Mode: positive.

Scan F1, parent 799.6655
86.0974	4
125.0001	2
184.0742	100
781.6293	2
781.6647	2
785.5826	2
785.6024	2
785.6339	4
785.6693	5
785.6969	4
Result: sphingomyelin; SM 41:2;O2; C46H91N2O6P; [M+H]+. Sum composition; the individual chains are not resolved. RT 172 s.

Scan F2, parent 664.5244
124.9956	5
184.0726	100 = C5H15NO4P+
523.4218	5
540.4525	5
608.3801	10
Result: ether phosphatidylcholine; PC O-28:0; C36H74NO7P; [M+H]+. RT 148 s.

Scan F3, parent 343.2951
57.0666	3
69.0708	2
70.0612	2
83.0849	2
85.0964	2
95.0825	3
109.1038	3
123.1189	2
169.0887	2
183.1641	5
183.1755	3
183.1812	2
184.0590	2
240.2303	100 = C15H30NO+
264.2738	3
300.0812	2
Result: C19H39N2O3, seen as [M]+. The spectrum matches Lauramidopropyl betaine, C(C(=O)O)[N+](C)(C)CCCNC(=O)CCCCCCCCCCC (MSI level 2). Chain, branch and double-bond positions are not determined. RT 168 s.

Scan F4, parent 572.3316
86.0922	4
86.0974	3
104.1072	1
124.9954	1
146.9817	9 = C2H5NaO4P+
184.0723	100
286.0953	4
367.2848	3
389.2616	3
445.2463	1
467.2247	1
467.2551	4
504.3407	3
511.6505	1
513.2570	11 = C24H43NaO8P+ (C3H9N lost)
526.3151	3
526.3312	3
572.3285	17 = precursor
Result: Composition C27H52NNaO8P+; not identified further. RT 163 s.

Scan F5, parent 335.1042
58.9945	3
69.0417	3
70.0319	6
70.0601	3
87.0284	6
91.0499	11 = C2H7N2O2+
91.0579	37 = C4H11S+
98.0236	14 = C4H4NO2+
114.0389	54
126.0347	3
142.0243	3
143.0628	3 = C6H11N2S+
160.0404	100 = C9H6NO2+
176.0665	87
189.0668	6 = C10H9N2O2+
189.0822	8
202.0403	3
335.1003	3
Result: Level 2: Penicillin G | C16H18N2O4S | [M+H]+ | CC1(C)SC2C(N=C(O)Cc3ccccc3)C(=O)N2C1C(=O)O. RT 152 s.

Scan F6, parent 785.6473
86.0935	2
184.0723	100 = C5H15NO4P+
767.5969	2
767.6319	3
767.7020	2
783.2291	2
783.6028	2
785.6378	52
Result: Fragments are those of a sphingomyelin. Mass fits SM 40:2;O2, C45H89N2O6P, as [M+H]+. RT 172 s.

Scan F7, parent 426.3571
60.0798	11 = C3H10N+
69.0720	1
71.0823	3
85.0277	100 = C4H5O2+
97.1033	1
109.0979	1
135.1152	1
144.1015	5 = C7H14NO2+
149.1276	1
157.0500	1
163.1520	1
241.1394	1
247.2373	1
265.2547	2
269.1735	1
283.1817	1
367.2794	5
426.3585	52 = precursor
Result: Composition C25H48NO4+; not identified further. RT 167 s.

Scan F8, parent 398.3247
57.0337	2
60.0809	28 = C3H10N+
81.0684	2
83.0824	3
85.0290	100 = C4H5O2+
97.1005	3
109.0994	2
111.0825	2
123.1126	2
135.1136	2
135.1250	2
136.0610	24 = C4H10NO4+
137.1334	2
144.1015	3
219.2061	3
339.2336	3
339.2569	9
398.3300	38 = precursor
Result: Composition C23H44NO4+; not identified further. Likely class: Fatty Acyls. RT 170 s.

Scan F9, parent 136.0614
40.0229	1
43.0343	1
45.0456	1
55.0321	2
65.0144	5 = C3HN2+ (C2H5N3 lost)
67.0296	10 = C3H3N2+ (C2H3N3 lost)
77.0136	1
82.0406	2
92.0273	30
94.0414	11
109.0525	7
119.0355	100 = C5H3N4+ (NH3 lost)
136.0627	39 = precursor
Result: Composition C5H6N5+; not identified further. Possibly formed in the source. RT 156 s.

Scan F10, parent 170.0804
45.0325	2
65.0348	2
67.0434	2
77.0358	8
79.0543	8 = C6H7+ (C2H5NO3 lost)
80.0482	4 = C5H6N+ (C3H6O3 lost)
81.0559	4
83.0607	10
93.0506	4
94.0673	6
96.0786	6
106.0636	8 = C7H8N+ (CH2O2 + H2O lost)
110.0748	4
123.0691	6
124.0735	18
134.0573	100
152.0714	21 = C8H10NO2+ (H2O lost)
153.0399	4
Result: Level 2: pyridoxine | C8H11NO3 | [M+H]+ | Cc1ncc(CO)c(CO)c1O. RT 152 s.

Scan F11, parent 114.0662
42.0335	1
43.0287	10
44.0496	100 = C2H6N+ (C2H2N2O lost)
86.0701	1
114.0658	2 = precursor
Result: Composition C4H8N3O+; not identified further. Possibly formed in the source. RT 167 s.

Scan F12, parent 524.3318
104.1073	2
184.0724	100 = C5H15NO4P+
185.0708	2
186.0739	2
286.1097	3
Result: C25H51NO8P+; most likely C25H50NO8P as [M+H]+. No structure assigned. RT 166 s.

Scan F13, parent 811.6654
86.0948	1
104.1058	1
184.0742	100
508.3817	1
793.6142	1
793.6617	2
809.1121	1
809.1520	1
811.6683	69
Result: Fragments are those of a sphingomyelin. Mass fits SM 42:3;O2, C47H91N2O6P, as [M+H]+. RT 171 s.

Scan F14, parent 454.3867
57.0666	9
60.0798	27 = C3H10N+
85.0277	100 = C4H5O2+
97.0659	9 = C6H9O+
97.1047	9
114.0598	9
325.2518	9
436.3308	9
436.3425	9
Result: Composition C27H52NO4+; not identified further. Likely class: Fatty Acyls. RT 164 s.

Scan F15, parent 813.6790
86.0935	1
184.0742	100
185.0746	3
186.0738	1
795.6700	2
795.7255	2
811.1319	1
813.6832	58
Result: Fragments are those of a sphingomyelin. Mass fits SM 42:2;O2, C47H93N2O6P, as [M+H]+. RT 172 s.

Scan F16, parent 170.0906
56.0489	10 = C3H6N+
66.0346	3 = C4H4N+
77.0406	2
79.0517	2
79.0592	1
81.0444	4 = C4H5N2+ (C3H7NO2 lost)
81.0583	2
82.0507	7
83.0593	55 = C4H7N2+ (C3H5NO2 lost)
93.0464	37
106.0663	2
110.0717	100 = C5H8N3+ histidine immonium
121.0353	1
124.0749	3
134.0621	26
143.0592	1
152.0608	4
Result: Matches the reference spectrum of Histidine methyl ester. Formula C7H11N3O2, ion [M+H]+, structure COC(=O)C(N)Cc1cnc[nH]1. RT 161 s.

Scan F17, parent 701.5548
86.0923	2
104.1044	1
125.0002	1
184.0724	100 = C5H15NO4P+
683.5671	2
Result: Lipid: SM 34:2;O2 (C39H77N2O6P, [M+H]+). Only the total of carbons and double bonds is known. RT 170 s.

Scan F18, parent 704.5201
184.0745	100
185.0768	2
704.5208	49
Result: Lipid PC 30:1 (C38H74NO8P, [M+H]+); chains and positions are not fixed. RT 148 s.

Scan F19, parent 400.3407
57.0687	1
60.0798	9 = C3H10N+
85.0290	100 = C4H5O2+
137.1268	1
144.1083	2
239.2383	4
341.2632	7
Result: Composition C23H46NO4+; not identified further. RT 170 s.

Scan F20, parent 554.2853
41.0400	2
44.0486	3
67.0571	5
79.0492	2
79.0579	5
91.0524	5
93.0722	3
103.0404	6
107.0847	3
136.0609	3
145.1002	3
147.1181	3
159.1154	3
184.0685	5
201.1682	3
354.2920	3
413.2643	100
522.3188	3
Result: C29H35F3N7O+ fits the precursor and fragments; [M+H]+ of C29H34F3N7O. Structure not assigned. RT 167 s.

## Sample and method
Organism or sample type: Homo sapiens
Instrument: ABI Sciex 6600 TripleTOF
This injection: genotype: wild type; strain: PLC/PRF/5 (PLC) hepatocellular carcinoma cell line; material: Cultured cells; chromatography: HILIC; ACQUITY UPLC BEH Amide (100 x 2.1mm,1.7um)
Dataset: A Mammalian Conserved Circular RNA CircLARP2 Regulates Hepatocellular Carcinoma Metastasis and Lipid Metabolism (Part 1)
